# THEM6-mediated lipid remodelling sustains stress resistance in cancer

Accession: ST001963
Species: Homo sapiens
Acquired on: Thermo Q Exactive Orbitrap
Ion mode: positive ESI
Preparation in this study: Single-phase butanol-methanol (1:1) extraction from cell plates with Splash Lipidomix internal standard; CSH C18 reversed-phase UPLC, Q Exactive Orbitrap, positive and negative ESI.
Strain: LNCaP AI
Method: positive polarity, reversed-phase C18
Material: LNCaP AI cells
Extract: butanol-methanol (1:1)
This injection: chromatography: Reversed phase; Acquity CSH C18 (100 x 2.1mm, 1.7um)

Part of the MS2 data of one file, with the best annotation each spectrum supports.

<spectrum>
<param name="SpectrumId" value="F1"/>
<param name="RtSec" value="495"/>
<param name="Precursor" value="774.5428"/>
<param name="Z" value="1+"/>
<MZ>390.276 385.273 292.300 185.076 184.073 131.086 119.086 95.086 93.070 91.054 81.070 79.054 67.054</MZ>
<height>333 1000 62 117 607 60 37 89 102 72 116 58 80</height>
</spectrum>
Composition C45H77NO7P+; not identified further. Class: Glycerophospholipids. Confidence 0.99.
Peaks:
  m/z 67.054 C5H7+
  m/z 79.054 C6H7+
  m/z 81.070 C6H9+
  m/z 91.054 C7H7+
  m/z 93.070 C7H9+
  m/z 95.086 C7H11+
  m/z 131.086 C10H11+
  m/z 184.073 C5H15NO4P+
  m/z 292.300 C20H38N+
  m/z 385.273 C25H37O3+
  m/z 390.276 C20H41NO4P+

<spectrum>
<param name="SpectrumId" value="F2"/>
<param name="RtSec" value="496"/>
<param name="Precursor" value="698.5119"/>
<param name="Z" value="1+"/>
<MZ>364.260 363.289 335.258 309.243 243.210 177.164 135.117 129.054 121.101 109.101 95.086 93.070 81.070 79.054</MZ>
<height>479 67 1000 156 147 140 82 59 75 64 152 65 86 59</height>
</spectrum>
Composition C39H73NO7P+; not identified further. Class: Glycerophospholipids. Confidence 1.00.
Peaks:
  m/z 79.054 C6H7+
  m/z 81.070 C6H9+
  m/z 93.070 C7H9+
  m/z 95.086 C7H11+
  m/z 109.101 C8H13+
  m/z 121.101 C9H13+
  m/z 129.054 C6H9O3+
  m/z 135.117 C10H15+
  m/z 177.164 C13H21+
  m/z 243.210 C18H27+
  m/z 309.243 C19H33O3+
  m/z 335.258 C21H35O3+
  m/z 363.289 C23H39O3+
  m/z 364.260 C18H39NO4P+

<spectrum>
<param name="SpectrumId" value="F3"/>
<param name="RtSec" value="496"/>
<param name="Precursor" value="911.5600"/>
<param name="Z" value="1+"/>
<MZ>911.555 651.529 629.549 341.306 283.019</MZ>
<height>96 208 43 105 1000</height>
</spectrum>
Lipid PI 38:3 (C47H85O13P, [M+Na]+); chains and positions are not fixed. Confidence 0.96.
Peaks:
  m/z 283.019 C6H13NaO9P+
  m/z 341.306 C21H41O3+
  m/z 911.555 precursor

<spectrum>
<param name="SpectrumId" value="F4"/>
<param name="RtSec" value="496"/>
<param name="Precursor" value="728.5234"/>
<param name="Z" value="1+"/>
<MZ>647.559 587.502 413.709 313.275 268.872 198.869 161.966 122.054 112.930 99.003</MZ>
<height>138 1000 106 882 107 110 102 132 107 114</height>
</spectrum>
[M+H]+ of PE 35:3, C40H74NO8P (rule-based lipid annotation). Sum composition; the individual chains are not resolved.
Peaks:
  m/z 313.275 C19H37O3+
  m/z 587.502 C38H67O4+ (loss of C2H8NO4P)

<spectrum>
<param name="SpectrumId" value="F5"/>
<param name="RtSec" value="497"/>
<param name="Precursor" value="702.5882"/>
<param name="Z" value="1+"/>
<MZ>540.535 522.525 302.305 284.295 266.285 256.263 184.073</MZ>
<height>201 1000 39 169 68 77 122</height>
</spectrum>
C40H79NO8, [M+H]+: HexCer 34:0;O2 or an isomer (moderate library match). Sum composition; the individual chains are not resolved. Belongs to hexosylceramide.
Peaks:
  m/z 184.073 C9H12O4+•
  m/z 256.263 C16H34NO+
  m/z 266.285 C18H36N+
  m/z 284.295 C18H38NO+
  m/z 302.305 C18H40NO2+
  m/z 522.525 C34H68NO2+ (loss of C6H12O6)

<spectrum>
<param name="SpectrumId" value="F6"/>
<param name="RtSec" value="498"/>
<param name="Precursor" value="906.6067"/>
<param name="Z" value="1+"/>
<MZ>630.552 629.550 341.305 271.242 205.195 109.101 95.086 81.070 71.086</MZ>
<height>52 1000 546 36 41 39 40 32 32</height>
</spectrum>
Lipid: PI 38:3 (C47H85O13P, [M+NH4]+). Sum composition; the individual chains are not resolved.
Peaks:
  m/z 95.086 C7H11+
  m/z 205.195 C15H25+
  m/z 341.305 C21H41O3+
  m/z 629.550 C41H73O4+

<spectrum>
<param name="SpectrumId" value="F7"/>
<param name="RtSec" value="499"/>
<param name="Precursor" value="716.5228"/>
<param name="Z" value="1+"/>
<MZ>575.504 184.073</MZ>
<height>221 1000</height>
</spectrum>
Composition C39H75NO8P+; not identified further. Class: Glycerophospholipids. Confidence 1.00.
Peaks:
  m/z 184.073 C5H15NO4P+
  m/z 575.504 C37H67O4+ (loss of C2H8NO4P)

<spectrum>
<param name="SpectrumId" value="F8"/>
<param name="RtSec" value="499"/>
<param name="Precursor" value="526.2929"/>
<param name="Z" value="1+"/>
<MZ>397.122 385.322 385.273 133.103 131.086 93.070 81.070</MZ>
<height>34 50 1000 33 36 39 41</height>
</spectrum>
[M+H]+ of LPE 22:6, C27H44NO7P (rule-based lipid annotation).
Peaks:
  m/z 81.070 C6H9+
  m/z 385.273 C25H37O3+ (loss of C2H8NO4P)

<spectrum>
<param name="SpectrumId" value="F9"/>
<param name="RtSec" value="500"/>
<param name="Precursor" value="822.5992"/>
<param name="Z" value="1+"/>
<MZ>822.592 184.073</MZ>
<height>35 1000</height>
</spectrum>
Tentative composition C47H85NO8P+.
Peaks:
  m/z 184.073 C5H15NO4P+
  m/z 822.592 precursor

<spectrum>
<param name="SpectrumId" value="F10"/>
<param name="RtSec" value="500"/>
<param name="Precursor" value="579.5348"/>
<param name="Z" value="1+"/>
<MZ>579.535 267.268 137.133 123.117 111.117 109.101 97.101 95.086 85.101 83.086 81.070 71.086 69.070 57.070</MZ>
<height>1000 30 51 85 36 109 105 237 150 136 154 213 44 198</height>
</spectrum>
Composition C37H71O4+; not identified further. Class: Glycerolipids. Confidence 1.00.
Peaks:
  m/z 57.070 C4H9+
  m/z 69.070 C5H9+
  m/z 71.086 C5H11+
  m/z 81.070 C6H9+
  m/z 83.086 C6H11+
  m/z 85.101 C6H13+
  m/z 95.086 C7H11+
  m/z 97.101 C7H13+
  m/z 109.101 C8H13+
  m/z 111.117 C8H15+
  m/z 123.117 C9H15+
  m/z 137.133 C10H17+
  m/z 267.268 C18H35O+
  m/z 579.535 precursor

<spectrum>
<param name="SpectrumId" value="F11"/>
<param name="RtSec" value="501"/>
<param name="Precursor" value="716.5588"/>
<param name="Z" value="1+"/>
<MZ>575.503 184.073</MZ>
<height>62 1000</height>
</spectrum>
Likely formula C40H78NO7P ([M+H]+, ion C40H79NO7P+). Class: Glycerophospholipids. Confidence 0.95.
Peaks:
  m/z 184.073 C5H15NO4P+
  m/z 575.503 C37H67O4+ (loss of C3H12NO3P)

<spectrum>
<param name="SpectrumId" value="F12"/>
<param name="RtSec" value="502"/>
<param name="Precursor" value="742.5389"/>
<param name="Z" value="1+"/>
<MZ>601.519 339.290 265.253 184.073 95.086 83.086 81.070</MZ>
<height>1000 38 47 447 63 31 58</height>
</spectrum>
Composition C41H77NO8P+; not identified further. Class: Glycerophospholipids. Confidence 1.00.
Peaks:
  m/z 81.070 C6H9+
  m/z 95.086 C7H11+
  m/z 184.073 C5H15NO4P+
  m/z 265.253 C18H33O+
  m/z 601.519 C39H69O4+ (loss of C2H8NO4P)

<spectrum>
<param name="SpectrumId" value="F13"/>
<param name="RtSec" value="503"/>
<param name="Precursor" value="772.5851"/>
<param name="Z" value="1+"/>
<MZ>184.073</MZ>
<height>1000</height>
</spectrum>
Likely formula C43H82NO8P ([M+H]+, ion C43H83NO8P+). Class: Glycerophospholipids. Confidence 0.96.
Peaks:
  m/z 184.073 C5H15NO4P+

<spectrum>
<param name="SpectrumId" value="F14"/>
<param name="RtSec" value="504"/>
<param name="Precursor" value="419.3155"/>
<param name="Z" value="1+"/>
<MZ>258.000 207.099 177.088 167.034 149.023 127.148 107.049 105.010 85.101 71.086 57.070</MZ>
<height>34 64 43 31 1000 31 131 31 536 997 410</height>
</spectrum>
The ion is best explained as C26H43O4+.
Peaks:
  m/z 57.070 C4H9+
  m/z 71.086 C5H11+
  m/z 85.101 C6H13+
  m/z 107.049 C7H7O+
  m/z 149.023 C8H5O3+

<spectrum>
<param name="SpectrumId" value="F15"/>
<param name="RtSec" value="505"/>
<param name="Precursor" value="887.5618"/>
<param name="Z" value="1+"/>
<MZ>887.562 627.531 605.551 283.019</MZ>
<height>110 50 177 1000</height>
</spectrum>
Likely formula C45H85O13P ([M+Na]+, ion C45H85NaO13P+). Class: Glycerophospholipids. Confidence 0.99.
Peaks:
  m/z 283.019 C6H13NaO9P+
  m/z 627.531 C39H72NaO4+
  m/z 887.562 precursor

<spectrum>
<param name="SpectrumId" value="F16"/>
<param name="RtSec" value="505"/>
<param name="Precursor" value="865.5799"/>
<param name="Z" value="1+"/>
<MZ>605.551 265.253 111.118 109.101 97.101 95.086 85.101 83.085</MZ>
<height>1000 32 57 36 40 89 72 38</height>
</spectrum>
Lipid PI 36:1 (C45H85O13P, [M+H]+); chains and positions are not fixed. Confidence 0.94.
Peaks:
  m/z 85.101 C6H13+
  m/z 95.086 C7H11+
  m/z 97.101 C7H13+
  m/z 111.118 C8H15+
  m/z 605.551 C39H73O4+

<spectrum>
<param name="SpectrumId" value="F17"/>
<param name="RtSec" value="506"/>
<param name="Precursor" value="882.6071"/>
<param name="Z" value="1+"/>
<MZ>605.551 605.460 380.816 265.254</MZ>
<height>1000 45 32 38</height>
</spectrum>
PI 36:1, C45H85O13P, [M+NH4]+; phosphatidylinositol by its class-specific fragments. Sum composition; the individual chains are not resolved.
Peaks:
  m/z 605.460 C33H65O9+
  m/z 605.551 C39H73O4+

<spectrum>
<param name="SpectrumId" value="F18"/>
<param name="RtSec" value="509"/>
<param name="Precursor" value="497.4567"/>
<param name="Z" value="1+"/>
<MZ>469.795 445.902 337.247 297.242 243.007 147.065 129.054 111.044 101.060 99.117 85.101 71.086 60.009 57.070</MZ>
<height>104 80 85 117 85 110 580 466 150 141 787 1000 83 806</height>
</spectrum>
Composition C31H61O4+; not identified further. Class: Fatty Acyls. Confidence 0.99.
Peaks:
  m/z 57.070 C4H9+
  m/z 71.086 C5H11+
  m/z 85.101 C6H13+
  m/z 99.117 C7H15+
  m/z 101.060 C5H9O2+
  m/z 111.044 C6H7O2+
  m/z 129.054 C6H9O3+
  m/z 147.065 C6H11O4+
  m/z 297.242 C18H33O3+

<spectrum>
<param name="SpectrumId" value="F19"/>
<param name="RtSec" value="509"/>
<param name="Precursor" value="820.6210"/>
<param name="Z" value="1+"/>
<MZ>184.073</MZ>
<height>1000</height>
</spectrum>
Level 3: PC O-40:6 | C48H86NO7P | [M+H]+.
Peaks:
  m/z 184.073 C5H15NO4P+

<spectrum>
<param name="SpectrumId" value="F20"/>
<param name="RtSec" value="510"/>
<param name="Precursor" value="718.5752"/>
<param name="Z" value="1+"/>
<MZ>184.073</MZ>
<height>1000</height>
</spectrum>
Likely formula C40H80NO7P ([M+H]+, ion C40H81NO7P+). Class: Glycerophospholipids. Confidence 0.97.
Peaks:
  m/z 184.073 C5H15NO4P+

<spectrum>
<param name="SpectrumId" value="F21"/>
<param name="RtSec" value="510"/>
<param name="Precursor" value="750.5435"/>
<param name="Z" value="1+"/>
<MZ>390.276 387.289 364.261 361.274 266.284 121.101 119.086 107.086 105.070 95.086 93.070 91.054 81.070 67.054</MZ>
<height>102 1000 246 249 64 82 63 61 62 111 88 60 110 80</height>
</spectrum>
Composition C43H77NO7P+; not identified further. Class: Glycerophospholipids. Confidence 1.00.
Peaks:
  m/z 67.054 C5H7+
  m/z 81.070 C6H9+
  m/z 91.054 C7H7+
  m/z 93.070 C7H9+
  m/z 95.086 C7H11+
  m/z 105.070 C8H9+
  m/z 107.086 C8H11+
  m/z 119.086 C9H11+
  m/z 121.101 C9H13+
  m/z 266.284 C18H36N+
  m/z 361.274 C23H37O3+
  m/z 364.261 C18H39NO4P+
  m/z 387.289 C25H39O3+
  m/z 390.276 C20H41NO4P+

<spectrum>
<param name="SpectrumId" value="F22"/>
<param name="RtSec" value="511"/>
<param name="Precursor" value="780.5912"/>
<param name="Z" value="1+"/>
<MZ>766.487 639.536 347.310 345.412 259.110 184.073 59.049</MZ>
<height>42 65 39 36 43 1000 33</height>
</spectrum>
Composition C45H83NO7P+; not identified further. Class: Glycerophospholipids. Confidence 0.96.
Peaks:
  m/z 184.073 C5H15NO4P+
  m/z 259.110 C12H20O4P+
  m/z 639.536 C42H71O4+ (loss of C3H12NO3P)

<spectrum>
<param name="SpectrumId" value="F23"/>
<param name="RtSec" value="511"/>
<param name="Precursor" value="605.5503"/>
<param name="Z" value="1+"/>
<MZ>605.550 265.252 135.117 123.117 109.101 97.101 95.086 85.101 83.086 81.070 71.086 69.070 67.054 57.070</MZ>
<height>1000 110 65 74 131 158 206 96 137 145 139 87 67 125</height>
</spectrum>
Composition C39H73O4+; not identified further. Class: Glycerolipids. Confidence 1.00.
Peaks:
  m/z 57.070 C4H9+
  m/z 67.054 C5H7+
  m/z 69.070 C5H9+
  m/z 71.086 C5H11+
  m/z 81.070 C6H9+
  m/z 83.086 C6H11+
  m/z 85.101 C6H13+
  m/z 95.086 C7H11+
  m/z 97.101 C7H13+
  m/z 109.101 C8H13+
  m/z 123.117 C9H15+
  m/z 135.117 C10H15+
  m/z 265.252 C18H33O+
  m/z 605.550 precursor

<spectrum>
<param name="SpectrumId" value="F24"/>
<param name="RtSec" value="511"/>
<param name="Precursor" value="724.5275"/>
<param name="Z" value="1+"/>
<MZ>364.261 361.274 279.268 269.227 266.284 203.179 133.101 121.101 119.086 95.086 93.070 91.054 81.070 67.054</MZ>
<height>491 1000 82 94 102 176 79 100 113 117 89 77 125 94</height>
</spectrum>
Composition C41H75NO7P+; not identified further. Class: Glycerophospholipids. Confidence 1.00.
Peaks:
  m/z 67.054 C5H7+
  m/z 81.070 C6H9+
  m/z 91.054 C7H7+
  m/z 93.070 C7H9+
  m/z 95.086 C7H11+
  m/z 119.086 C9H11+
  m/z 121.101 C9H13+
  m/z 133.101 C10H13+
  m/z 203.179 C15H23+
  m/z 266.284 C18H36N+
  m/z 269.227 C20H29+
  m/z 279.268 C19H35O+
  m/z 361.274 C23H37O3+
  m/z 364.261 C18H39NO4P+

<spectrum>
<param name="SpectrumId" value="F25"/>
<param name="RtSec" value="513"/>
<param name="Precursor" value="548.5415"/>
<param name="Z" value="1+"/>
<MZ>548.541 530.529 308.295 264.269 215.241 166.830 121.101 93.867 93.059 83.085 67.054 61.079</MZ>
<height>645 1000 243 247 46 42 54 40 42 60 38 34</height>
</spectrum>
Composition C36H70NO2+; not identified further. Confidence 1.00.
Peaks:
  m/z 83.085 C6H11+
  m/z 121.101 C9H13+
  m/z 264.269 C18H34N+
  m/z 308.295 C20H38NO+
  m/z 530.529 C36H68NO+ (loss of H2O)
  m/z 548.541 precursor

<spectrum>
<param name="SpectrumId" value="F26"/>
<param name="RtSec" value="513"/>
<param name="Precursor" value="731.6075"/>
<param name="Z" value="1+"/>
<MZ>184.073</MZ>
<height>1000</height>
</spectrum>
Composition C41H84N2O6P+; not identified further. Class: Sphingolipids. Confidence 1.00.
Peaks:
  m/z 184.073 C5H15NO4P+

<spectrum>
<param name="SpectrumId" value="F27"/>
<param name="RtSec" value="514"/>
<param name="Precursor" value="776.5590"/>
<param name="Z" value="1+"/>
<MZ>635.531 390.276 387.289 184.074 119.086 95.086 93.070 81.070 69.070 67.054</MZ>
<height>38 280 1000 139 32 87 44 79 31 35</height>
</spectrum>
Composition C45H79NO7P+; not identified further. Class: Glycerophospholipids. Confidence 1.00.
Peaks:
  m/z 81.070 C6H9+
  m/z 93.070 C7H9+
  m/z 95.086 C7H11+
  m/z 184.074 C5H15NO4P+
  m/z 387.289 C25H39O3+
  m/z 390.276 C20H41NO4P+

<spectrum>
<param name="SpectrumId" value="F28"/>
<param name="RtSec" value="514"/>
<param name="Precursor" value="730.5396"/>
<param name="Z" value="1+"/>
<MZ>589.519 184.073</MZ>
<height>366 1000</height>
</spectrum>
Composition C40H77NO8P+; not identified further. Class: Glycerophospholipids. Confidence 0.99.
Peaks:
  m/z 184.073 C5H15NO4P+
  m/z 589.519 C38H69O4+ (loss of C2H8NO4P)

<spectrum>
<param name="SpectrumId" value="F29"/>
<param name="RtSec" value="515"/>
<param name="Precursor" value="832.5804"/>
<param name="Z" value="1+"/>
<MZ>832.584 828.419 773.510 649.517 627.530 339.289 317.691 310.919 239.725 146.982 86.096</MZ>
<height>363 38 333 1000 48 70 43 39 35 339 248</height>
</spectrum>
Likely formula C46H84NO8P ([M+Na]+, ion C46H84NNaO8P+). Class: Glycerophospholipids. Confidence 0.95.
Peaks:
  m/z 86.096 C5H12N+
  m/z 146.982 C2H5NaO4P+
  m/z 339.289 C21H39O3+
  m/z 627.530 C39H72NaO4+
  m/z 773.510 C43H75NaO8P+ (loss of C3H9N)
  m/z 832.584 precursor

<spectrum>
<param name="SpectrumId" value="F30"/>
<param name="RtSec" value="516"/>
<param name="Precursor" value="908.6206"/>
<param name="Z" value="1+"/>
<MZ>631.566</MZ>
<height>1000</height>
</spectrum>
PI 38:2, C47H87O13P, [M+NH4]+; phosphatidylinositol by its class-specific fragments.
Peaks:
  m/z 631.566 C41H75O4+

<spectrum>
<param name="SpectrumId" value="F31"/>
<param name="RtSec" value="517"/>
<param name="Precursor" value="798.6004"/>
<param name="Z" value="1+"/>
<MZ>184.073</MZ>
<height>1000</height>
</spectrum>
Tentative composition C45H85NO8P+.
Peaks:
  m/z 184.073 C5H15NO4P+

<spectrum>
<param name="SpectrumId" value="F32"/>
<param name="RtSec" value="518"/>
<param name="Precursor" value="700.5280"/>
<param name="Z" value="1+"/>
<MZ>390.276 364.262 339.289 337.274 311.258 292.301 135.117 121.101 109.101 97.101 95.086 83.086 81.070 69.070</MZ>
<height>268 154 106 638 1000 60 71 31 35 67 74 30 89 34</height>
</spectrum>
Likely formula C39H74NO7P ([M+H]+, ion C39H75NO7P+). Class: Glycerophospholipids. Confidence 0.97.
Peaks:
  m/z 81.070 C6H9+
  m/z 95.086 C7H11+
  m/z 97.101 C7H13+
  m/z 135.117 C10H15+
  m/z 292.301 C20H38N+
  m/z 311.258 C19H35O3+
  m/z 337.274 C21H37O3+
  m/z 339.289 C21H39O3+
  m/z 390.276 C20H41NO4P+

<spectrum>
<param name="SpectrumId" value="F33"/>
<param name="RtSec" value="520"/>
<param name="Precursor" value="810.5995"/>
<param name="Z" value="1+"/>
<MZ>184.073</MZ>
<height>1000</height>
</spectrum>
Lipid PC 38:4 (C46H84NO8P, [M+H]+); chains and positions are not fixed. Confidence 0.98.
Peaks:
  m/z 184.073 C5H15NO4P+
